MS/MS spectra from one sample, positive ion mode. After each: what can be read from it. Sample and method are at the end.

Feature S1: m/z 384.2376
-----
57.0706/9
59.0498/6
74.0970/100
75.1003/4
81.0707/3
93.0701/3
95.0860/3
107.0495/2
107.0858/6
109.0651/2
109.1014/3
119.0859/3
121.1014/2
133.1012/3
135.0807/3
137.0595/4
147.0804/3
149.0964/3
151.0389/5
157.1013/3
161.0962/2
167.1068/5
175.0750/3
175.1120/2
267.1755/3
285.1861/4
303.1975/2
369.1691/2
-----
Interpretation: The ion is C20H34NO6+. (p = 0.98). Elutes at 4.0 min.
Peak formulas, by exact mass: 57.0706 C4H9+; 59.0498 C3H7O+; 107.0858 C8H11+; 151.0389 C8H7O3+; 167.1068 C10H15O2+; 285.1861 C19H25O2+ (loss of CH9NO4)

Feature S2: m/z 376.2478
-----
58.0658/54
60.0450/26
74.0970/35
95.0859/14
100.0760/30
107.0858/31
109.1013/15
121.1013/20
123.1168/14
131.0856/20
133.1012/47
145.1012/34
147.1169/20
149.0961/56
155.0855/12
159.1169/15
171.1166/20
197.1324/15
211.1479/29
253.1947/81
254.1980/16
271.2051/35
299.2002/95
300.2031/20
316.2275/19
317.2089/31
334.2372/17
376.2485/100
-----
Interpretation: The ion is C22H34NO4+. Likely class: Prenol lipids. (p = 0.99). Elutes at 4.0 min.
Peak formulas, by exact mass: 58.0658 C3H8N+; 60.0450 C2H6NO+; 74.0970 C4H12N+; 95.0859 C7H11+; 100.0760 C5H10NO+; 107.0858 C8H11+; 109.1013 C8H13+; 123.1168 C9H15+; 155.0855 C12H11+; 197.1324 C15H17+ (loss of C7H17NO4); 211.1479 C16H19+ (loss of C6H15NO4); 253.1947 C19H25+ (loss of C3H9NO4); 271.2051 C19H27O+ (loss of C3H7NO3); 299.2002 C20H27O2+ (loss of C2H7NO2); 316.2275 C20H30NO2+ (loss of C2H4O2); 334.2372 C20H32NO3+ (loss of C2H2O); 376.2485 C22H34NO4+ precursor

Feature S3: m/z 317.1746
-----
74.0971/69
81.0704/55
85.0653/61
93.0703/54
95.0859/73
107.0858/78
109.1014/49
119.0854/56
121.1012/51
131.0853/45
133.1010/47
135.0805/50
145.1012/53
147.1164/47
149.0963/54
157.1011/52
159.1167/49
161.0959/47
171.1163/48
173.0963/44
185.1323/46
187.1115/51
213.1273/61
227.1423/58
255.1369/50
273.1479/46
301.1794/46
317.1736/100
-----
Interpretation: The ion is C19H25O4+. (p = 1.00). Elutes at 4.0 min.
Peak formulas, by exact mass: 81.0704 C6H9+; 85.0653 C5H9O+; 93.0703 C7H9+; 95.0859 C7H11+; 107.0858 C8H11+; 109.1014 C8H13+; 119.0854 C9H11+ (loss of C10H14O4); 135.0805 C9H11O+ (loss of C10H14O3); 161.0959 C11H13O+ (loss of C8H12O3); 173.0963 C12H13O+ (loss of C7H12O3); 185.1323 C14H17+ (loss of C5H8O4); 187.1115 C13H15O+ (loss of C6H10O3); 213.1273 C15H17O+ (loss of C4H8O3); 227.1423 C16H19O+ (loss of C3H6O3); 273.1479 C17H21O3+ (loss of C2H4O); 317.1736 C19H25O4+ precursor

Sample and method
Source given for the study: environmental samples
Instrument: Q Exactive HF
Preparation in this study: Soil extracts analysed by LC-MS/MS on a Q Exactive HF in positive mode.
Material: forest soil
Method: positive mode LC-MS/MS, Q Exactive HF
Setting: forest
Project: Tuebingen Forest Soil Meta-Metabolome
Keywords: Soil, Meta-Metabolome
Repository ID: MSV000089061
